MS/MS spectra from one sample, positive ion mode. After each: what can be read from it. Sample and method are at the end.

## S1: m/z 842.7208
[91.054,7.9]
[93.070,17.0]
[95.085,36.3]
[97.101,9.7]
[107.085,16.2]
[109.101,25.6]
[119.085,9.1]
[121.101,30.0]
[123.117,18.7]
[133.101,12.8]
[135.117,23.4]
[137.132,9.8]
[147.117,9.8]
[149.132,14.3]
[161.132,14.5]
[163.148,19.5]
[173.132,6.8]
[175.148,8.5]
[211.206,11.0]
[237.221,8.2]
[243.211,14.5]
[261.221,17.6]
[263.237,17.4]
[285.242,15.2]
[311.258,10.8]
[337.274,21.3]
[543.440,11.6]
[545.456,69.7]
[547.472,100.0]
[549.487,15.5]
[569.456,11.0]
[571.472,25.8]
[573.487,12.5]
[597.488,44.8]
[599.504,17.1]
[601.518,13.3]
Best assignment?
Lipid: TG 50:5 (C53H92O6, [M+NH4]+). Only the total of carbons and double bonds is known. Observed at 26.2 min.
Peak assignments: 91.054 C7H7+ | 93.070 C7H9+ | 95.085 C7H11+ | 97.101 C7H13+ | 107.085 C8H11+ | 109.101 C8H13+ | 119.085 C9H11+ | 121.101 C9H13+ | 123.117 C9H15+ | 133.101 C10H13+ | 135.117 C10H15+ | 137.132 C10H17+ | 147.117 C11H15+ | 149.132 C11H17+ | 161.132 C12H17+ | 163.148 C12H19+ | 173.132 C13H17+ | 175.148 C13H19+ | 211.206 C14H27O+ | 237.221 C16H29O+ | 243.211 C18H27+ | 261.221 C18H29O+ | 263.237 C18H31O+ | 285.242 C17H33O3+ | 311.258 C19H35O3+ | 337.274 C21H37O3+ | 543.440 C35H59O4+ | 545.456 C35H61O4+ | 547.472 C35H63O4+ | 549.487 C35H65O4+ | 569.456 C37H61O4+ | 571.472 C37H63O4+ | 573.487 C37H65O4+ | 597.488 C39H65O4+ | 599.504 C39H67O4+ | 601.518 C39H69O4+

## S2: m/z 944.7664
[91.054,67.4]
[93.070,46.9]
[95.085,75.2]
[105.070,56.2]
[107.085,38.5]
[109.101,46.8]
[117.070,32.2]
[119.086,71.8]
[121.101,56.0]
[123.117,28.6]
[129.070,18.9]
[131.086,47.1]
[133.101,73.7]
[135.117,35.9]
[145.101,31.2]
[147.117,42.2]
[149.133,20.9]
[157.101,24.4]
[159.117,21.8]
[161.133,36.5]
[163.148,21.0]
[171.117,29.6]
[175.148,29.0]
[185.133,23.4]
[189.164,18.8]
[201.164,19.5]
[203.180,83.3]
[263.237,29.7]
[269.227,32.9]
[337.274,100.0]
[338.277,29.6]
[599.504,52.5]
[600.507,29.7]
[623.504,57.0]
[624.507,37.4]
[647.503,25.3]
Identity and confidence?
Level 3: TG 58:10 | C61H98O6 | [M+NH4]+. Observed at 26.3 min.
Peak assignments: 91.054 C7H7+ | 93.070 C7H9+ | 95.085 C7H11+ | 105.070 C8H9+ | 107.085 C8H11+ | 109.101 C8H13+ | 117.070 C9H9+ | 119.086 C9H11+ | 121.101 C9H13+ | 123.117 C9H15+ | 129.070 C10H9+ | 131.086 C10H11+ | 133.101 C10H13+ | 135.117 C10H15+ | 145.101 C11H13+ | 147.117 C11H15+ | 149.133 C11H17+ | 157.101 C12H13+ | 159.117 C12H15+ | 161.133 C12H17+ | 163.148 C12H19+ | 171.117 C13H15+ | 175.148 C13H19+ | 185.133 C14H17+ | 189.164 C14H21+ | 201.164 C15H21+ | 203.180 C15H23+ | 263.237 C18H31O+ | 269.227 C20H29+ | 337.274 C21H37O3+ | 599.504 C39H67O4+ | 600.507 C39H68O4+• | 623.504 C41H67O4+ | 624.507 C41H68O4+• | 647.503 C43H67O4+

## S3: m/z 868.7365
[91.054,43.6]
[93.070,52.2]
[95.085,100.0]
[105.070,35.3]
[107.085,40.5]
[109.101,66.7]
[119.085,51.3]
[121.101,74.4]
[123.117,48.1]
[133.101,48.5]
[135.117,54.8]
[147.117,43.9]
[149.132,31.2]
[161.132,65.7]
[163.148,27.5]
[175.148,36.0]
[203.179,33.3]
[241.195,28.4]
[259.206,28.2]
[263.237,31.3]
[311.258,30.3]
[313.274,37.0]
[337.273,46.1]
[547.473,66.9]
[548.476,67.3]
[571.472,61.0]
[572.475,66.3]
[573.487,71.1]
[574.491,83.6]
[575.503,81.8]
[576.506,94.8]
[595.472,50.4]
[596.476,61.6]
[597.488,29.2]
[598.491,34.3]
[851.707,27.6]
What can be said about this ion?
[M+NH4]+ of TG 52:6, C55H94O6 (rule-based lipid annotation). Observed at 26.4 min.
Peak assignments: 91.054 C7H7+ | 93.070 C7H9+ | 95.085 C7H11+ | 105.070 C8H9+ | 107.085 C8H11+ | 109.101 C8H13+ | 119.085 C9H11+ | 121.101 C9H13+ | 123.117 C9H15+ | 133.101 C10H13+ | 135.117 C10H15+ | 147.117 C11H15+ | 149.132 C11H17+ | 161.132 C12H17+ | 163.148 C12H19+ | 175.148 C13H19+ | 203.179 C15H23+ | 241.195 C18H25+ | 259.206 C18H27O+ | 263.237 C18H31O+ | 311.258 C19H35O3+ | 313.274 C19H37O3+ | 337.273 C21H37O3+ | 547.473 C35H63O4+ | 571.472 C37H63O4+ | 573.487 C37H65O4+ | 575.503 C37H67O4+ | 595.472 C39H63O4+ | 597.488 C39H65O4+ | 851.707 C55H95O6+ (NH3 lost)

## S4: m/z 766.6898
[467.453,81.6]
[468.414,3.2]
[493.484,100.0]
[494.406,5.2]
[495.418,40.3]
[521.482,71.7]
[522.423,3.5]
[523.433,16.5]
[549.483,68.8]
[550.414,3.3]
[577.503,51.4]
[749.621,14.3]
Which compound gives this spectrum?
The ion is C47H92NO6+. Class: Glycerolipids. (p = 1.00). Observed at 26.4 min.
Peak assignments: 523.433 C32H59O5+ | 577.503 C36H67NO4+•

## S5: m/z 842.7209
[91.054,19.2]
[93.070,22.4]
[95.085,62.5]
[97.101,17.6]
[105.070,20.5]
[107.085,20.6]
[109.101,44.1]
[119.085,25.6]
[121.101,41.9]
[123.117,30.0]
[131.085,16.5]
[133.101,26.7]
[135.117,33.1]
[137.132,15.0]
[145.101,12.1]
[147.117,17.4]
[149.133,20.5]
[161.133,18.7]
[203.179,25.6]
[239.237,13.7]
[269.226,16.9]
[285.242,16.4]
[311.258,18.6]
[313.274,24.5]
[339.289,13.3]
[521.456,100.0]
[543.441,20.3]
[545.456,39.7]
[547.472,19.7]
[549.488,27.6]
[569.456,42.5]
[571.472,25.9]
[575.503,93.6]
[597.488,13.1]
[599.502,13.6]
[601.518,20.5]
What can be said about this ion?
Level 3: TG 50:5 | C53H92O6 | [M+NH4]+. Observed at 26.4 min.
Peak assignments: 91.054 C7H7+ | 93.070 C7H9+ | 95.085 C7H11+ | 97.101 C7H13+ | 105.070 C8H9+ | 107.085 C8H11+ | 109.101 C8H13+ | 119.085 C9H11+ | 121.101 C9H13+ | 123.117 C9H15+ | 131.085 C10H11+ | 133.101 C10H13+ | 135.117 C10H15+ | 137.132 C10H17+ | 145.101 C11H13+ | 147.117 C11H15+ | 149.133 C11H17+ | 161.133 C12H17+ | 203.179 C15H23+ | 239.237 C16H31O+ | 269.226 C20H29+ | 285.242 C17H33O3+ | 311.258 C19H35O3+ | 313.274 C19H37O3+ | 339.289 C21H39O3+ | 521.456 C33H61O4+ | 543.441 C35H59O4+ | 545.456 C35H61O4+ | 547.472 C35H63O4+ | 549.488 C35H65O4+ | 569.456 C37H61O4+ | 571.472 C37H63O4+ | 575.503 C37H67O4+ | 597.488 C39H65O4+ | 599.502 C39H67O4+ | 601.518 C39H69O4+

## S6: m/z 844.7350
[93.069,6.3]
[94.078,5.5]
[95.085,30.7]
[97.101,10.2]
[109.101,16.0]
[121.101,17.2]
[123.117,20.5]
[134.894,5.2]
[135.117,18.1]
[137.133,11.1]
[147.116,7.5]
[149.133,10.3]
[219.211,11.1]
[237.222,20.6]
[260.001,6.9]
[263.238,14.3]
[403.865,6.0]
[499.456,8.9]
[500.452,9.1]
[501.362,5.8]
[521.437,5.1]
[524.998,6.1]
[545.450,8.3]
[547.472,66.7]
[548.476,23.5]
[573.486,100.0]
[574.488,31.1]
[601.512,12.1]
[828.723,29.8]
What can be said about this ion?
Lipid: TG 50:4 (C53H94O6, [M+NH4]+). Observed at 26.5 min.
Peak assignments: 93.069 C7H9+ | 95.085 C7H11+ | 97.101 C7H13+ | 109.101 C8H13+ | 121.101 C9H13+ | 123.117 C9H15+ | 135.117 C10H15+ | 137.133 C10H17+ | 147.116 C11H15+ | 149.133 C11H17+ | 219.211 C16H27+ | 237.222 C16H29O+ | 263.238 C18H31O+ | 547.472 C35H63O4+ | 573.486 C37H65O4+ | 828.723 C53H96O6+•

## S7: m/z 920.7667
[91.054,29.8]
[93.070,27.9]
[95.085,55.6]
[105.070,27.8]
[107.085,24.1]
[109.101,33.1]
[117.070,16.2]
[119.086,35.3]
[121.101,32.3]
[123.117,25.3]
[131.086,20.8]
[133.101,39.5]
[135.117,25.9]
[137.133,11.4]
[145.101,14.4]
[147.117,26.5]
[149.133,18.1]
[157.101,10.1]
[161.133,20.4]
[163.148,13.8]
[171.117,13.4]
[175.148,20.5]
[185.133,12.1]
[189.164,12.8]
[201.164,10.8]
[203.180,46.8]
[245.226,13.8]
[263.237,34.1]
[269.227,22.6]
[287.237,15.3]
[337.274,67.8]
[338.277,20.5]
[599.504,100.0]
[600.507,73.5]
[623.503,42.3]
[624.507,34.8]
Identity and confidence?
[M+NH4]+ of TG 56:8, C59H98O6 (rule-based lipid annotation). Observed at 26.5 min.
Peak assignments: 91.054 C7H7+ | 93.070 C7H9+ | 95.085 C7H11+ | 105.070 C8H9+ | 107.085 C8H11+ | 109.101 C8H13+ | 117.070 C9H9+ | 119.086 C9H11+ | 121.101 C9H13+ | 123.117 C9H15+ | 131.086 C10H11+ | 133.101 C10H13+ | 135.117 C10H15+ | 137.133 C10H17+ | 145.101 C11H13+ | 147.117 C11H15+ | 149.133 C11H17+ | 157.101 C12H13+ | 161.133 C12H17+ | 163.148 C12H19+ | 171.117 C13H15+ | 175.148 C13H19+ | 185.133 C14H17+ | 189.164 C14H21+ | 201.164 C15H21+ | 203.180 C15H23+ | 245.226 C18H29+ | 263.237 C18H31O+ | 269.227 C20H29+ | 287.237 C20H31O+ | 337.274 C21H37O3+ | 599.504 C39H67O4+ | 600.507 C39H68O4+• | 623.503 C41H67O4+ | 624.507 C41H68O4+•

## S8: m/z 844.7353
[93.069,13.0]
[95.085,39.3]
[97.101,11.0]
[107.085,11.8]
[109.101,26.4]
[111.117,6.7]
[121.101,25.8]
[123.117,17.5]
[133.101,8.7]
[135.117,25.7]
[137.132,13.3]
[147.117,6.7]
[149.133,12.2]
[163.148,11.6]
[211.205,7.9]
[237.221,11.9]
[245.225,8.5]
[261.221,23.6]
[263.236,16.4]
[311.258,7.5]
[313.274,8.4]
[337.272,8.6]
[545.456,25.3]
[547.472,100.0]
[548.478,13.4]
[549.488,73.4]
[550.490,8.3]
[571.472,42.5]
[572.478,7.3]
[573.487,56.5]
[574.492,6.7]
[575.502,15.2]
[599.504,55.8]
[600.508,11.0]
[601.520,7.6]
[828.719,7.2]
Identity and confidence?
Lipid: TG 50:4 (C53H94O6, [M+NH4]+). Observed at 26.7 min.
Peak assignments: 93.069 C7H9+ | 95.085 C7H11+ | 97.101 C7H13+ | 107.085 C8H11+ | 109.101 C8H13+ | 111.117 C8H15+ | 121.101 C9H13+ | 123.117 C9H15+ | 133.101 C10H13+ | 135.117 C10H15+ | 137.132 C10H17+ | 147.117 C11H15+ | 149.133 C11H17+ | 163.148 C12H19+ | 211.205 C14H27O+ | 237.221 C16H29O+ | 245.225 C18H29+ | 261.221 C18H29O+ | 263.236 C18H31O+ | 311.258 C19H35O3+ | 313.274 C19H37O3+ | 337.272 C21H37O3+ | 545.456 C35H61O4+ | 547.472 C35H63O4+ | 549.488 C35H65O4+ | 571.472 C37H63O4+ | 573.487 C37H65O4+ | 575.502 C37H67O4+ | 599.504 C39H67O4+ | 601.520 C39H69O4+

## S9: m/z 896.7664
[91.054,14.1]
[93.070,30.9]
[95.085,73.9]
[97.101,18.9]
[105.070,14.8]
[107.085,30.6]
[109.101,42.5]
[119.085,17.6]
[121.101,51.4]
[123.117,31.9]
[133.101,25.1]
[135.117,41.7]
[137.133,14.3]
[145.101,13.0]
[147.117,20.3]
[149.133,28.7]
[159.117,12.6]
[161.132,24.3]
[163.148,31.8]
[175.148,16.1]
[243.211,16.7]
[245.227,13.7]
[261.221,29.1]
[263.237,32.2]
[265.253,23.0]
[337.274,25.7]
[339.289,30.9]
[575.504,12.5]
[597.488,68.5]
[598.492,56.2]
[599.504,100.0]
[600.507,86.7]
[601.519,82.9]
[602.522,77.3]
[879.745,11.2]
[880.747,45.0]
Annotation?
[M+NH4]+ of TG 54:6, C57H98O6 (rule-based lipid annotation). Observed at 26.8 min.
Peak assignments: 91.054 C7H7+ | 93.070 C7H9+ | 95.085 C7H11+ | 97.101 C7H13+ | 105.070 C8H9+ | 107.085 C8H11+ | 109.101 C8H13+ | 119.085 C9H11+ | 121.101 C9H13+ | 123.117 C9H15+ | 133.101 C10H13+ | 135.117 C10H15+ | 137.133 C10H17+ | 145.101 C11H13+ | 147.117 C11H15+ | 149.133 C11H17+ | 159.117 C12H15+ | 161.132 C12H17+ | 163.148 C12H19+ | 175.148 C13H19+ | 243.211 C18H27+ | 245.227 C18H29+ | 261.221 C18H29O+ | 263.237 C18H31O+ | 265.253 C18H33O+ | 337.274 C21H37O3+ | 339.289 C21H39O3+ | 575.504 C37H67O4+ | 597.488 C39H65O4+ | 599.504 C39H67O4+ | 601.519 C39H69O4+ | 879.745 C57H99O6+ (NH3 lost) | 880.747 C57H100O6+•

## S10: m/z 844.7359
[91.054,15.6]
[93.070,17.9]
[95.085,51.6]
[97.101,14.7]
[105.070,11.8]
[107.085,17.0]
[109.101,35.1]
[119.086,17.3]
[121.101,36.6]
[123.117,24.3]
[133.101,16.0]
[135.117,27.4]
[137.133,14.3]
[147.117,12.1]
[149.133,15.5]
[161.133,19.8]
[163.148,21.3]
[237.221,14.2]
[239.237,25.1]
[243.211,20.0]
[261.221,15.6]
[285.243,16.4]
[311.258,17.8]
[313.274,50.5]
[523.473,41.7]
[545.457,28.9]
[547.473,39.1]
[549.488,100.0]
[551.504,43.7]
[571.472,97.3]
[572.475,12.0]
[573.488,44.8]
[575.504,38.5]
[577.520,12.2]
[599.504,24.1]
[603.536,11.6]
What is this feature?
triacylglycerol; TG 50:4; C53H94O6; [M+NH4]+. Only the total of carbons and double bonds is known. Observed at 26.8 min.
Peak assignments: 91.054 C7H7+ | 93.070 C7H9+ | 95.085 C7H11+ | 97.101 C7H13+ | 105.070 C8H9+ | 107.085 C8H11+ | 109.101 C8H13+ | 119.086 C9H11+ | 121.101 C9H13+ | 123.117 C9H15+ | 133.101 C10H13+ | 135.117 C10H15+ | 137.133 C10H17+ | 147.117 C11H15+ | 149.133 C11H17+ | 161.133 C12H17+ | 163.148 C12H19+ | 237.221 C16H29O+ | 239.237 C16H31O+ | 243.211 C18H27+ | 261.221 C18H29O+ | 285.243 C17H33O3+ | 311.258 C19H35O3+ | 313.274 C19H37O3+ | 523.473 C33H63O4+ | 545.457 C35H61O4+ | 547.473 C35H63O4+ | 549.488 C35H65O4+ | 551.504 C35H67O4+ | 571.472 C37H63O4+ | 573.488 C37H65O4+ | 575.504 C37H67O4+ | 577.520 C37H69O4+ | 599.504 C39H67O4+ | 603.536 C39H71O4+

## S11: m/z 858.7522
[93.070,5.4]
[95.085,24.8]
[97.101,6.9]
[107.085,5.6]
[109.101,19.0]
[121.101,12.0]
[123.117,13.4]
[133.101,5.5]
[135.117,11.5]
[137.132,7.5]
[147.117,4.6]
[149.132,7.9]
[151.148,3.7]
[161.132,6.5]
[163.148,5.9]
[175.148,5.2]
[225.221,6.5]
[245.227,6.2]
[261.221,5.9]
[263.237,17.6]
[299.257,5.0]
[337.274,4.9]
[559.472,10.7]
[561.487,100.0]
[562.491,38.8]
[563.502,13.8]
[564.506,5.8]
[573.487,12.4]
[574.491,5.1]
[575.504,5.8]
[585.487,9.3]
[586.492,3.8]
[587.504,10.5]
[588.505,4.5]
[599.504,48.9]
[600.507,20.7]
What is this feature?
Lipid: TG 51:4 (C54H96O6, [M+NH4]+). Observed at 26.9 min.
Peak assignments: 93.070 C7H9+ | 95.085 C7H11+ | 97.101 C7H13+ | 107.085 C8H11+ | 109.101 C8H13+ | 121.101 C9H13+ | 123.117 C9H15+ | 133.101 C10H13+ | 135.117 C10H15+ | 137.132 C10H17+ | 147.117 C11H15+ | 149.132 C11H17+ | 161.132 C12H17+ | 163.148 C12H19+ | 175.148 C13H19+ | 225.221 C15H29O+ | 245.227 C18H29+ | 261.221 C18H29O+ | 263.237 C18H31O+ | 299.257 C18H35O3+ | 337.274 C21H37O3+ | 559.472 C36H63O4+ | 561.487 C36H65O4+ | 563.502 C36H67O4+ | 573.487 C37H65O4+ | 575.504 C37H67O4+ | 585.487 C38H65O4+ | 587.504 C38H67O4+ | 599.504 C39H67O4+

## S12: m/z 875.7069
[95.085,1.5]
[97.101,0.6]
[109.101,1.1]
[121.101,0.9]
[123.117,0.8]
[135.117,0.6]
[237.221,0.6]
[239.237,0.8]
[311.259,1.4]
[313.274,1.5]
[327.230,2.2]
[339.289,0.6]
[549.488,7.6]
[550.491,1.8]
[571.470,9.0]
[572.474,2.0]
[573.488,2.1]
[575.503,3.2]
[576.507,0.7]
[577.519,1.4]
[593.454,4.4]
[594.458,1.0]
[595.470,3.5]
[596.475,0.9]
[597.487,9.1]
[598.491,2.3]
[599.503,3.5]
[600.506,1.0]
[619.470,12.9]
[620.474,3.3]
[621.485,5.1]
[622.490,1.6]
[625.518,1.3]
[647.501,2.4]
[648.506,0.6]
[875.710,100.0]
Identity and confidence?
C55H96NaO6+; most likely C55H96O6 as [M+Na]+. No structure assigned. Class: Glycerolipids. (p = 0.96). Observed at 26.9 min.
Peak assignments: 95.085 C7H11+ | 97.101 C7H13+ | 109.101 C8H13+ | 121.101 C9H13+ | 123.117 C9H15+ | 135.117 C10H15+ | 237.221 C16H29O+ | 239.237 C16H31O+ | 311.259 C19H35O3+ | 313.274 C19H37O3+ | 339.289 C21H39O3+ | 619.470 C39H64NaO4+ | 647.501 C41H68NaO4+ | 875.710 C55H96NaO6+ precursor

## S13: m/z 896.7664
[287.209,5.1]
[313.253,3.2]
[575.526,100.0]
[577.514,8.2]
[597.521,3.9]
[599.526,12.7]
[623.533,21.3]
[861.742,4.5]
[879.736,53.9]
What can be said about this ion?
Tentative composition C57H102NO6+. Observed at 27.0 min.
Peak assignments: 575.526 C34H71O6+ | 599.526 C36H71O6+

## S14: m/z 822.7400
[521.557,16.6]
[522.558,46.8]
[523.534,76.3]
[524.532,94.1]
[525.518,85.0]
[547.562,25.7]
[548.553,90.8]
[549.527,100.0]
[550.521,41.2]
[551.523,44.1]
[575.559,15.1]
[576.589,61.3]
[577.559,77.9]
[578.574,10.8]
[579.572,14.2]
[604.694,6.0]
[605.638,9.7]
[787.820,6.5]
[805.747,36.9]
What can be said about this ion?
No annotation. Observed at 27.0 min.

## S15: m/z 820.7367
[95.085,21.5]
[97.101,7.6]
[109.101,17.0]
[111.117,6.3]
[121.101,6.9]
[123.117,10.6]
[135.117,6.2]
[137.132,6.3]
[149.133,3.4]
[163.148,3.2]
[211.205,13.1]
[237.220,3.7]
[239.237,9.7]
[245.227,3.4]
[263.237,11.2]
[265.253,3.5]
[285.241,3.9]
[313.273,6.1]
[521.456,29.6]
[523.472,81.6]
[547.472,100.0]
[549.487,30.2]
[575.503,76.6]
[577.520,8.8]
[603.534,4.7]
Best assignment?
Lipid: TG 48:2 (C51H94O6, [M+NH4]+). Observed at 27.0 min.
Peak assignments: 95.085 C7H11+ | 97.101 C7H13+ | 109.101 C8H13+ | 111.117 C8H15+ | 121.101 C9H13+ | 123.117 C9H15+ | 135.117 C10H15+ | 137.132 C10H17+ | 211.205 C14H27O+ | 239.237 C16H31O+ | 263.237 C18H31O+ | 313.273 C19H37O3+ | 521.456 C33H61O4+ | 523.472 C33H63O4+ | 547.472 C35H63O4+ | 549.487 C35H65O4+ | 575.503 C37H67O4+ | 577.520 C37H69O4+ | 603.534 C39H71O4+

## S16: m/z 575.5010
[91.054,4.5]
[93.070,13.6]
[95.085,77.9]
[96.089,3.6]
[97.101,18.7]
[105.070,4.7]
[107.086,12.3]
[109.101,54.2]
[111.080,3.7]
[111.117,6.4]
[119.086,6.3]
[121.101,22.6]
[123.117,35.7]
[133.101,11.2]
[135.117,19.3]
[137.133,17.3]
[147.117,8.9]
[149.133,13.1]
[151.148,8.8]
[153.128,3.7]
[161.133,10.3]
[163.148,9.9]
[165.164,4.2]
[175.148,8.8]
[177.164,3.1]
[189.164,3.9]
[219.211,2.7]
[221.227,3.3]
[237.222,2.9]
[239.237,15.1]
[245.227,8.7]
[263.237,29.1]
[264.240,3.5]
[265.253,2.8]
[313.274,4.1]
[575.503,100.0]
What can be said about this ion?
C37H67O4+; most likely C37H68O5 as [M+H-H2O]+. No structure assigned. Class: Glycerolipids. (p = 0.95). Observed at 27.1 min.
Peak assignments: 91.054 C7H7+ | 93.070 C7H9+ | 95.085 C7H11+ | 97.101 C7H13+ | 105.070 C8H9+ | 107.086 C8H11+ | 109.101 C8H13+ | 111.080 C7H11O+ | 111.117 C8H15+ | 119.086 C9H11+ | 121.101 C9H13+ | 123.117 C9H15+ | 133.101 C10H13+ | 135.117 C10H15+ | 137.133 C10H17+ | 147.117 C11H15+ | 149.133 C11H17+ | 151.148 C11H19+ | 153.128 C10H17O+ | 161.133 C12H17+ | 163.148 C12H19+ | 165.164 C12H21+ | 175.148 C13H19+ | 189.164 C14H21+ | 221.227 C16H29+ | 239.237 C16H31O+ | 245.227 C18H29+ | 263.237 C18H31O+ | 313.274 C19H37O3+ | 575.503 C37H67O4+ precursor

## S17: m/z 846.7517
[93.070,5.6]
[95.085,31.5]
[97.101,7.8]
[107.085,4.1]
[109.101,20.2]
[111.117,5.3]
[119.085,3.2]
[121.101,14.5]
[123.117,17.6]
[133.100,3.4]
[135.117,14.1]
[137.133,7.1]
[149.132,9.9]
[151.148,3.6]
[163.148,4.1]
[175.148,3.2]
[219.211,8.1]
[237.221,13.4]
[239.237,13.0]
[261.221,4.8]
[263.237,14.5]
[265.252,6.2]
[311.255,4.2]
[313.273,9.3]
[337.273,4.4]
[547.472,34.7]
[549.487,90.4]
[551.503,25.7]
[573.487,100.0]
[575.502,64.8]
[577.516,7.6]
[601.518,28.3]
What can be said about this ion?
[M+NH4]+ of TG 50:3, C53H96O6 (rule-based lipid annotation). Observed at 27.1 min.
Peak assignments: 93.070 C7H9+ | 95.085 C7H11+ | 97.101 C7H13+ | 107.085 C8H11+ | 109.101 C8H13+ | 111.117 C8H15+ | 121.101 C9H13+ | 123.117 C9H15+ | 135.117 C10H15+ | 137.133 C10H17+ | 149.132 C11H17+ | 163.148 C12H19+ | 219.211 C16H27+ | 237.221 C16H29O+ | 239.237 C16H31O+ | 261.221 C18H29O+ | 263.237 C18H31O+ | 265.252 C18H33O+ | 313.273 C19H37O3+ | 337.273 C21H37O3+ | 547.472 C35H63O4+ | 549.487 C35H65O4+ | 551.503 C35H67O4+ | 573.487 C37H65O4+ | 575.502 C37H67O4+ | 577.516 C37H69O4+ | 601.518 C39H69O4+

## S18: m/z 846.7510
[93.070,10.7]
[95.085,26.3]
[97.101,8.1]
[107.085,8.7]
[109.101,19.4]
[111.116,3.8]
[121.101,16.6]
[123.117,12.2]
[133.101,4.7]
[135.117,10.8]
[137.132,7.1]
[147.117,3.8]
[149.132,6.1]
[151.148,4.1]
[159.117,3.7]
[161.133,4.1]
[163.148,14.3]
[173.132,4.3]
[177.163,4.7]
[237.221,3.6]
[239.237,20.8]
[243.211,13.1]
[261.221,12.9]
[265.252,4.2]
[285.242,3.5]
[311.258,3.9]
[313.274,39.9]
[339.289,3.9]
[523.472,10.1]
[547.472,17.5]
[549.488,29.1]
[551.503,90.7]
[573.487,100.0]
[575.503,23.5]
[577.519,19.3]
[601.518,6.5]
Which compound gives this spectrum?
Level 3: TG 50:3 | C53H96O6 | [M+NH4]+. Observed at 27.3 min.
Peak assignments: 93.070 C7H9+ | 95.085 C7H11+ | 97.101 C7H13+ | 107.085 C8H11+ | 109.101 C8H13+ | 121.101 C9H13+ | 123.117 C9H15+ | 133.101 C10H13+ | 135.117 C10H15+ | 137.132 C10H17+ | 149.132 C11H17+ | 151.148 C11H19+ | 161.133 C12H17+ | 163.148 C12H19+ | 173.132 C13H17+ | 177.163 C13H21+ | 239.237 C16H31O+ | 243.211 C18H27+ | 261.221 C18H29O+ | 265.252 C18H33O+ | 313.274 C19H37O3+ | 523.472 C33H63O4+ | 547.472 C35H63O4+ | 549.488 C35H65O4+ | 551.503 C35H67O4+ | 573.487 C37H65O4+ | 575.503 C37H67O4+ | 577.519 C37H69O4+ | 601.518 C39H69O4+

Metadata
Instrument: LTQ Velos ETD
Sample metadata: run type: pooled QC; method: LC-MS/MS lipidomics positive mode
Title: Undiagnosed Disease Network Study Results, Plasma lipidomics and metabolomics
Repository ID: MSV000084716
